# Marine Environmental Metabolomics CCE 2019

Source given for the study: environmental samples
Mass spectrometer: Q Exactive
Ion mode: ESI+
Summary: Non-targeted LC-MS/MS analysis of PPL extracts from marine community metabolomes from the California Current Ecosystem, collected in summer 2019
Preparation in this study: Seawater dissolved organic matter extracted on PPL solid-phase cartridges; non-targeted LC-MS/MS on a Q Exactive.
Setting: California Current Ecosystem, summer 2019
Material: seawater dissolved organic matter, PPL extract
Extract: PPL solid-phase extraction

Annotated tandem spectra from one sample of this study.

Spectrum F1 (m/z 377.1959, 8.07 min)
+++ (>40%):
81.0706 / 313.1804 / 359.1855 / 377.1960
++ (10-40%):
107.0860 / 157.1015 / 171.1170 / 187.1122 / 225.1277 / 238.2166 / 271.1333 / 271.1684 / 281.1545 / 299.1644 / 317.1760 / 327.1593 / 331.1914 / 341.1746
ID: C21H29O6+; most likely C21H28O6 as [M+H]+. No structure assigned.
Fragment ions: 81.0706 = C6H9+; 107.0860 = C8H11+; 157.1015 = C12H13+; 171.1170 = C13H15+; 187.1122 = C13H15O+; 225.1277 = C16H17O+; 271.1333 = C17H19O3+; 281.1545 = C19H21O2+ (loss of C2H8O4); 299.1644 = C19H23O3+ (loss of C2H6O3); 313.1804 = C20H25O3+ (loss of CH2O2 + H2O); 317.1760 = C19H25O4+ (loss of C2H4O2); 327.1593 = C20H23O4+ (loss of CH6O2); 331.1914 = C20H27O4+ (loss of CH2O2); 359.1855 = C21H27O5+ (loss of H2O); 377.1960 = C21H29O6+ (precursor)

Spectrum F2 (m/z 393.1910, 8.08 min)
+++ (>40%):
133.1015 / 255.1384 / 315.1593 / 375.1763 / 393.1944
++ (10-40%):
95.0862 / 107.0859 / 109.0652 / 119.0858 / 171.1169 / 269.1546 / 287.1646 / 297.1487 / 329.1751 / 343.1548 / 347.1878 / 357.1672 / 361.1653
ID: Ion formula C21H29O7+; adduct and structure open.
Fragment ions: 95.0862 = C7H11+; 107.0859 = C8H11+; 109.0652 = C7H9O+; 119.0858 = C9H11+; 133.1015 = C10H13+; 171.1169 = C13H15+; 255.1384 = C17H19O2+; 269.1546 = C18H21O2+; 287.1646 = C18H23O3+; 297.1487 = C19H21O3+ (loss of C2H8O4); 315.1593 = C19H23O4+ (loss of C2H6O3); 329.1751 = C20H25O4+ (loss of CH2O2 + H2O); 343.1548 = C20H23O5+ (loss of CH6O2); 361.1653 = C20H25O6+ (loss of CH4O); 393.1944 = C21H29O7+ (precursor)

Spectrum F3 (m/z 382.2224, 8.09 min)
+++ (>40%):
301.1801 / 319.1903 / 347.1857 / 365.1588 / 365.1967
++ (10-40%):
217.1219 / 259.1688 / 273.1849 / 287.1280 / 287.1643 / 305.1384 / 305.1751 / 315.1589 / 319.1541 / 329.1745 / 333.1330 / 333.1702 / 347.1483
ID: C20H32NO6+; most likely C20H28O6 as [M+NH4]+. No structure assigned.
Fragment ions: 273.1849 = C18H25O2+; 287.1280 = C17H19O4+ (loss of C3H13NO2); 287.1643 = C18H23O3+ (loss of C2H9NO3); 301.1801 = C19H25O3+ (loss of CH7NO3); 305.1384 = C17H21O5+ (loss of C3H11NO); 305.1751 = C18H25O4+ (loss of C2H7NO2); 319.1541 = C18H23O5+ (loss of C2H9NO); 333.1702 = C19H25O5+ (loss of CH7NO); 347.1857 = C20H27O5+ (loss of H2O + NH3); 365.1967 = C20H29O6+ (loss of NH3)

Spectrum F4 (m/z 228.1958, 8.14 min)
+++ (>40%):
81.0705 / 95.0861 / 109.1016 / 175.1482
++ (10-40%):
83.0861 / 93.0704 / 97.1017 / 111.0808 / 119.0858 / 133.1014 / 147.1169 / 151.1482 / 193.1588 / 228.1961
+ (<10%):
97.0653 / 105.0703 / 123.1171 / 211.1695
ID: Ion formula C13H26NO2+; adduct and structure open.
Fragment ions: 81.0705 = C6H9+; 83.0861 = C6H11+; 93.0704 = C7H9+; 95.0861 = C7H11+; 97.0653 = C6H9O+; 97.1017 = C7H13+; 105.0703 = C8H9+; 109.1016 = C8H13+; 111.0808 = C7H11O+; 119.0858 = C9H11+; 123.1171 = C9H15+; 133.1014 = C10H13+ (loss of C3H13NO2); 147.1169 = C11H15+ (loss of C2H11NO2); 151.1482 = C11H19+ (loss of C2H7NO2); 175.1482 = C13H19+ (loss of 2 H2O + NH3); 193.1588 = C13H21O+ (loss of H2O + NH3); 211.1695 = C13H23O2+ (loss of NH3); 228.1961 = C13H26NO2+ (precursor)

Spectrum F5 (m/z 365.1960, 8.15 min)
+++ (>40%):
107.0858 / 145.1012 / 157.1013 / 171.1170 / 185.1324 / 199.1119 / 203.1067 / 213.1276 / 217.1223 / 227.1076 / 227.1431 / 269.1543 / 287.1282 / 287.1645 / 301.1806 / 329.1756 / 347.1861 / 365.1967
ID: Ion formula C20H29O6+; adduct and structure open.
Fragment ions: 107.0858 = C8H11+; 145.1012 = C11H13+; 157.1013 = C12H13+; 171.1170 = C13H15+; 185.1324 = C14H17+; 199.1119 = C14H15O+; 203.1067 = C13H15O2+; 213.1276 = C15H17O+; 217.1223 = C14H17O2+; 227.1431 = C16H19O+; 269.1543 = C18H21O2+ (loss of C2H8O4); 287.1282 = C17H19O4+ (loss of C3H10O2); 287.1645 = C18H23O3+ (loss of C2H6O3); 301.1806 = C19H25O3+ (loss of CH2O2 + H2O); 329.1756 = C20H25O4+ (loss of 2 H2O); 347.1861 = C20H27O5+ (loss of H2O); 365.1967 = C20H29O6+ (precursor)
